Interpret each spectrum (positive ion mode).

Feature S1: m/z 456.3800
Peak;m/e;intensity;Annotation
1;72.082;0.017;C4H10N+
2;86.098;0.040;C5H12N+
3;114.092;0.151;C6H12NO+
4;140.144;0.070;C9H18N+
5;199.181;0.205;C11H23N2O+
6;216.208;0.060;C11H26N3O+
7;308.259;0.026;C19H34NO2+
8;397.343;0.150;C23H45N2O3+ (loss of C2H5NO)
9;398.347;0.048;
10;456.380;1.000;precursor
Annotation: Ion C25H50N3O4+; neutral C25H49N3O4, RDBE 3; structure open. Eluted at 4.5 min.

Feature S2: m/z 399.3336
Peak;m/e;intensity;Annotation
1;114.103;0.059;C5H12N3+
2;209.082;0.048;
3;293.262;0.074;
4;294.242;0.128;
5;312.253;0.424;C18H34NO3+ (loss of C3H9N3)
6;313.257;0.064;
7;336.266;0.221;C19H34N3O2+ (loss of C2H9NO)
8;354.272;0.052;
9;382.308;0.058;C21H40N3O3+ (loss of NH3)
10;399.332;1.000;precursor
Annotation: Likely formula C21H42N4O3 ([M+H]+, ion C21H43N4O3+). Eluted at 4.5 min.

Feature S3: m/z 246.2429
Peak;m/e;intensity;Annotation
1;70.066;0.030;
2;88.077;0.115;
3;102.091;0.046;
4;106.086;0.115;
5;124.086;0.036;
6;202.217;0.062;C12H28NO+ (loss of C2H4O)
7;228.232;0.189;C14H30NO+ (loss of H2O)
8;229.232;0.028;
9;244.205;0.065;
10;246.243;1.000;precursor
Annotation: Composition C14H32NO2+; not identified further. Eluted at 4.6 min.

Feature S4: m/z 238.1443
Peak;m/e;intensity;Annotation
1;119.086;0.144;C9H11+
2;136.115;0.170;
3;144.060;0.110;
4;178.123;1.000;C11H16NO+ (loss of C2H4O2)
5;179.125;0.143;
6;180.107;0.080;
7;191.082;0.151;
8;205.064;0.103;
9;219.081;0.179;
10;229.077;0.179;
Annotation: Composition C13H20NO3+; not identified further. Eluted at 4.9 min.

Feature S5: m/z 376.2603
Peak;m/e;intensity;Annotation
1;208.145;0.055;C11H18N3O+
2;209.129;0.172;C11H17N2O2+
3;218.130;0.093;C12H16N3O+
4;275.177;0.118;C16H23N2O2+
5;292.202;0.245;C16H26N3O2+ (loss of C5H8O)
6;293.188;0.142;C19H23N3+•
7;294.189;0.032;
8;302.187;0.330;C17H24N3O2+ (loss of C4H10O)
9;303.191;0.054;
10;376.260;1.000;precursor
Annotation: Composition C21H34N3O3+; not identified further. Likely class: Benzene and substituted derivatives. Eluted at 5.5 min.

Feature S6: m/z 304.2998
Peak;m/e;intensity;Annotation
1;91.055;0.863;C7H7+
2;92.056;0.064;
3;212.237;1.000;C14H30N+ (loss of C7H8)
4;213.241;0.202;
5;304.301;0.834;precursor
Annotation: [M]+ of C21H38N: Benzododecinium, CCCCCCCCCCCC[N+](C)(C)Cc1ccccc1, or an isomer much like it. Likely class: Benzene and substituted derivatives. Eluted at 6.3 min.
Structure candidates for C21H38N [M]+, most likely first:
Benzododecinium, CCCCCCCCCCCC[N+](C)(C)Cc1ccccc1: 0.97
something else: 0.03

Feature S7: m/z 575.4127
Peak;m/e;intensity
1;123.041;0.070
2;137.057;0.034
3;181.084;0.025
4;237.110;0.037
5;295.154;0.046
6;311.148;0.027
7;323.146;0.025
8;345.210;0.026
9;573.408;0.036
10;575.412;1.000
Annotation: Not annotated. Eluted at 7.5 min.

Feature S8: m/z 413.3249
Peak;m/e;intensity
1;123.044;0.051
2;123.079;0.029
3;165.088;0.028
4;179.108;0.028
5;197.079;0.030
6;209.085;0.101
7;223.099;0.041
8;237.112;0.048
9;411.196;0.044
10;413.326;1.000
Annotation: No confident match or formula. Eluted at 7.9 min.

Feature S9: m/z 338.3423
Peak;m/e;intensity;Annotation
1;83.086;0.894;C6H11+
2;95.086;0.651;C7H11+
3;97.102;1.000;C7H13+
4;100.076;0.520;C5H10NO+
5;107.086;0.631;C8H11+
6;114.092;0.526;C6H12NO+
7;121.102;0.686;C9H13+
8;135.117;0.803;C10H15+
9;149.133;0.745;C11H17+
10;338.342;0.708;precursor
Annotation: Composition C22H44NO+; not identified further. Likely class: Fatty Acyls. Eluted at 9.1 min.

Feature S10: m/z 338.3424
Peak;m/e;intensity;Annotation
1;83.086;0.867;C6H11+
2;95.086;0.630;C7H11+
3;97.102;1.000;C7H13+
4;100.076;0.591;C5H10NO+
5;107.086;0.566;C8H11+
6;114.092;0.520;C6H12NO+
7;121.101;0.677;C9H13+
8;135.117;0.837;C10H15+
9;149.133;0.629;C11H17+
10;338.342;0.566;precursor
Annotation: Composition C22H44NO+; not identified further. Eluted at 9.1 min.

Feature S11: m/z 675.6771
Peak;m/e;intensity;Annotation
1;97.103;0.061;
2;109.102;0.045;C8H13+
3;111.117;0.049;C8H15+
4;123.117;0.063;C9H15+
5;149.135;0.066;
6;184.171;0.048;C11H22NO+
7;303.306;0.112;C22H39+
8;321.315;0.271;C22H41O+
9;338.343;1.000;C22H44NO+
10;339.346;0.244;
Annotation: Composition C44H87N2O2+; not identified further. Likely class: Fatty Acyls. Eluted at 9.1 min.

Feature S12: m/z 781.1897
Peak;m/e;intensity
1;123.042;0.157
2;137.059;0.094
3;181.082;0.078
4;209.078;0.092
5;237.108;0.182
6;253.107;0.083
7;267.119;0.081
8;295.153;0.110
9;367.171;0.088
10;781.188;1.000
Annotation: Unassigned. Eluted at 9.8 min.

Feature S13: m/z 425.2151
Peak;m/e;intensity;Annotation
1;123.043;0.485;
2;137.058;0.265;C6H10NaO2+
3;179.068;0.517;C8H12NaO3+
4;181.083;0.273;
5;193.084;0.337;C9H14NaO3+
6;195.100;0.439;C9H16NaO3+
7;237.110;1.000;
8;295.152;0.384;C14H24NaO5+
9;423.234;0.232;
10;425.214;0.276;precursor
Annotation: Likely formula C20H34O8 ([M+Na]+, ion C20H34NaO8+). Eluted at 9.9 min.

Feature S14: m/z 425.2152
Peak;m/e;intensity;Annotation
1;123.042;0.467;
2;179.068;0.407;C8H12NaO3+
3;181.082;0.325;
4;193.084;0.261;C9H14NaO3+
5;195.099;0.302;C9H16NaO3+
6;235.130;0.194;C12H20NaO3+
7;237.110;1.000;
8;295.151;0.397;C14H24NaO5+
9;423.235;0.245;
10;425.214;0.292;precursor
Annotation: Likely formula C20H34O8 ([M+Na]+, ion C20H34NaO8+). Eluted at 10.5 min.

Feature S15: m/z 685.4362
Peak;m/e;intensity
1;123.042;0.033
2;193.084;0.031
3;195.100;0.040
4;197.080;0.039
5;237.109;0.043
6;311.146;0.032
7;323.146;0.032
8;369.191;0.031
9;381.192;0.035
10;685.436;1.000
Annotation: Unassigned. Eluted at 10.9 min.

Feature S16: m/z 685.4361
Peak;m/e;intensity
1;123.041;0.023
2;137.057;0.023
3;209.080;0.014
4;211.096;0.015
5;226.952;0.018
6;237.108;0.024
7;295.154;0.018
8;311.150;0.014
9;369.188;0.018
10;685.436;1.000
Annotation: Unassigned. Eluted at 11.0 min.

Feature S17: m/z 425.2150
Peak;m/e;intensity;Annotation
1;123.042;0.450;
2;179.068;0.462;C8H12NaO3+
3;181.082;0.293;
4;193.083;0.290;C9H14NaO3+
5;195.100;0.509;C9H16NaO3+
6;209.079;0.205;C9H14NaO4+
7;235.131;0.297;C12H20NaO3+
8;237.111;1.000;
9;293.138;0.225;
10;295.151;0.473;
Annotation: Likely formula C20H34O8 ([M+Na]+, ion C20H34NaO8+). Eluted at 11.0 min.

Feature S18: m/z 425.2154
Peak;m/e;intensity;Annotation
1;123.042;0.390;
2;179.068;0.300;C8H12NaO3+
3;181.083;0.299;C8H14NaO3+
4;193.085;0.180;C9H14NaO3+
5;195.100;0.386;C9H16NaO3+
6;223.095;0.227;C10H16NaO4+
7;235.130;0.195;
8;237.111;1.000;
9;295.152;0.302;C14H24NaO5+
10;425.215;0.173;precursor
Annotation: Likely formula C20H34O8 ([M+Na]+, ion C20H34NaO8+). Eluted at 11.6 min.

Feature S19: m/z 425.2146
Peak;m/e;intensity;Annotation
1;123.042;0.582;
2;179.068;0.541;C8H12NaO3+
3;181.082;0.289;
4;193.083;0.380;C9H14NaO3+
5;195.100;0.364;C9H16NaO3+
6;235.131;0.242;C12H20NaO3+
7;237.110;1.000;
8;251.126;0.245;C12H20NaO4+
9;295.152;0.496;C14H24NaO5+
10;425.215;0.328;precursor
Annotation: Likely formula C20H34O8 ([M+Na]+, ion C20H34NaO8+). Eluted at 12.1 min.

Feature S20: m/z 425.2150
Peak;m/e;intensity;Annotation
1;123.041;0.564;
2;151.073;0.228;C7H12NaO2+
3;179.068;0.404;C8H12NaO3+
4;181.084;0.240;C8H14NaO3+
5;195.099;0.404;C9H16NaO3+
6;223.095;0.276;C10H16NaO4+
7;235.133;0.244;C14H19O3+
8;237.110;1.000;
9;295.151;0.386;C14H24NaO5+
10;425.218;0.261;precursor
Annotation: Likely formula C20H34O8 ([M+Na]+, ion C20H34NaO8+). Eluted at 12.1 min.

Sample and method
Sample origin: Rhinoceros unicornis
Instrument: maXis
Study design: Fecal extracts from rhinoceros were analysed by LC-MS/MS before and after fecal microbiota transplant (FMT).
Run details: method: maXis C18 UHPLC positive; material: feces; extract: methanol
Data set: SD Zoo - Rhino FMT - Maxis
Repository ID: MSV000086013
